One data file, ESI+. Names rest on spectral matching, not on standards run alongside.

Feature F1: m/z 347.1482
VS above 70% of base peak: 315.122 [C18H19O5+ (loss of CH4O)] | S 30-70%: 287.127 [C17H19O4+ (loss of C2H4O2)] 347.146 [C19H23O6+ precursor] | M 10-30%: 99.044 [C5H7O2+] 223.075 255.101 [C16H15O3+ (loss of C3H8O3)] 283.096 [C17H15O4+ (loss of C2H8O2)] | W below 10%: 227.106 [C15H15O2+] 272.104 287.092 [C16H15O5+ (loss of C3H8O)]
Composition C19H23O6+; not identified further. RT = 6.4 min

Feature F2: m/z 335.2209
VS above 70% of base peak: 335.219 [C20H31O4+ precursor] | M 10-30%: 179.106 271.205 [C19H27O+ (loss of CH2O2 + H2O)] 289.216 [C19H29O2+ (loss of CH2O2)] 317.210 [C20H29O3+ (loss of H2O)] | W below 10%: 133.101 [C10H13+] 151.111 227.091 243.210 [C18H27+ (loss of C2H4O4)] 277.142
Level 3: C20H30O4 | [M+H]+ | C=CC1(C)CC(O)C2(CCC3C(C)(C(=O)O)CCCC3(C)C2=O)C1 or isomer. (Organic oxygen compounds / Organooxygen compounds). RT = 8.2 min

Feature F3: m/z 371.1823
VS above 70% of base peak: 371.182 [C20H28NaO5+ precursor] | W below 10%: 81.069 [C6H9+] 95.085 [C7H11+] 97.101 [C7H13+] 109.101 [C8H13+] 125.096 [C8H13O+] 133.065 [C9H9O+] 283.264 315.118 353.248
Ion C20H28NaO5+, likely [M+Na]+ of C20H28O5; structure open. RT = 9.5 min

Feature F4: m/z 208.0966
VS above 70% of base peak: 208.096 [C11H14NO3+ precursor] | M 10-30%: 162.091 [C10H12NO+ (loss of CH2O2)] 190.086 [C11H12NO2+ (loss of H2O)] | W below 10%: 116.052 162.054 [C9H8NO2+ (loss of C2H6O)] 164.106 [C10H14NO+ (loss of CO2)] 180.064 [C9H10NO3+ (loss of C2H4)] 184.969 190.050 190.120
Composition C11H14NO3+; not identified further. RT = 0.9 min

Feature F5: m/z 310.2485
VS above 70% of base peak: 293.222 [C17H29N2O2+ (loss of NH3)] | S 30-70%: 114.091 [C6H12NO+] 169.097 [C8H13N2O2+] 180.138 [C11H18NO+] 310.249 [C17H32N3O2+ precursor] | M 10-30%: 137.132 [C10H17+] 157.097 [C7H13N2O2+] 197.165 [C11H21N2O+] | W below 10%: 59.050 81.070
Ion formula probably C17H32N3O2+. RT = 5.1 min

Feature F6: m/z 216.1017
VS above 70% of base peak: 216.101 [C13H14NO2+ precursor] | W below 10%: 96.044 [C5H6NO+] 107.049 [C7H7O+] 110.060 [C6H8NO+] 121.064 [C8H9O+ (loss of C5H5NO)] 130.061 198.055 198.090 [C13H12NO+ (loss of H2O)] 198.148 201.078 [C12H11NO2+•]
Composition C13H14NO2+; not identified further. RT = 2.3 min

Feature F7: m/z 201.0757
VS above 70% of base peak: 201.076 [C9H13O5+ precursor] | S 30-70%: 137.060 [C8H9O2+ (loss of CH2O2 + H2O)] 155.070 [C8H11O3+ (loss of CH2O2)] 165.054 [C9H9O3+ (loss of 2 H2O)] | M 10-30%: 95.049 [C6H7O+] 141.055 [C7H9O3+ (loss of C2H4O2)] 183.066 [C9H11O4+ (loss of H2O)] | W below 10%: 93.070 [C7H9+] 109.064 [C7H9O+ (loss of C2H4O4)] 113.059 [C6H9O2+ (loss of C3H4O3)]
Composition C9H13O5+; not identified further. RT = 1.5 min

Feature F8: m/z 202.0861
VS above 70% of base peak: 202.086 [C12H12NO2+ precursor] | M 10-30%: 96.044 [C5H6NO+] | W below 10%: 107.049 [C7H7O+ (loss of C5H5NO)] 184.076 [C12H10NO+ (loss of H2O)] 184.098 185.081 187.062 [C11H9NO2+•]
Ion formula probably C12H12NO2+. RT = 2.3 min.
Structure candidates for C12H11NO2 [M+H]+, most likely first: 6% 1-[(4-hydroxyphenyl)methyl]pyrrole-2-carbaldehyde, O=Cc1cccn1Cc1ccc(O)cc1; 6% 4-(pyridin-3-yloxymethyl)phenol, Oc1ccc(COc2cccnc2)cc1; 3% 1-[(4-hydroxyphenyl)methyl]pyridin-4-one, O=c1ccn(Cc2ccc(O)cc2)cc1; 85% something else

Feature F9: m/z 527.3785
VS above 70% of base peak: 59.049 [C3H7O+] 103.075 [C5H11O2+] | S 30-70%: 117.091 [C6H13O2+] | M 10-30%: 101.059 [C5H9O2+] 115.075 [C6H11O2+] 161.117 [C8H17O3+] | W below 10%: 175.132 [C9H19O3+] 219.040 219.157 229.140
Ion C26H55O10+, likely [M+H]+ of C26H54O10; structure open. Class: Organooxygen compounds. RT = 7.2 min

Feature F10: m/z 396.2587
VS above 70% of base peak: 173.081 [C8H13O4+] | S 30-70%: 129.055 [C6H9O3+] | M 10-30%: 145.122 [C8H17O2+] | W below 10%: 89.059 [C4H9O2+] 99.044 101.059 [C5H9O2+] 101.096 177.112 189.148 291.144
Ion C18H38NO8+, likely [M+NH4]+ of C18H34O8; structure open. RT = 7.7 min.
Structure candidates for C18H34O8 [M+NH4]+, most likely first: 19% CCCCOCCOCCOCCOCCOC(=O)CCCC(=O)OC (in silico); 81% something else

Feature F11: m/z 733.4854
VS above 70% of base peak: 733.483 [C40H70NaO10+ precursor] | S 30-70%: 323.182 [C16H28NaO5+] | M 10-30%: 433.291 [C24H42NaO5+] 605.365 [C32H54NaO9+] | W below 10%: 196.017 324.188 433.251 434.295 451.304 [C26H43O6+] 606.362
Ion C40H70NaO10+, likely [M+Na]+ of C40H70O10; structure open. RT = 11.1 min

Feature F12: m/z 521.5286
VS above 70% of base peak: 69.070 [C5H9+] 83.085 [C6H11+] 97.101 [C7H13+] 109.101 [C8H13+] 111.116 [C8H15+] | S 30-70%: 95.085 [C7H11+] 123.117 [C9H15+] 125.132 [C9H17+] 137.132 [C10H17+] 151.148 [C11H19+]
Ion formula probably C35H69O2+. RT = 13.9 min

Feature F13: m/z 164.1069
VS above 70% of base peak: 164.107 [C10H14NO+ precursor] | W below 10%: 136.075 [C8H10NO+ (loss of C2H4)] 140.062 146.096 [C10H12N+ (loss of H2O)]
Composition C10H14NO+; not identified further. RT = 0.9 min

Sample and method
Source given for the study: environmental samples
MS platform: LTQ Orbitrap Elite
Run details: material: sea spray aerosol on filter
Data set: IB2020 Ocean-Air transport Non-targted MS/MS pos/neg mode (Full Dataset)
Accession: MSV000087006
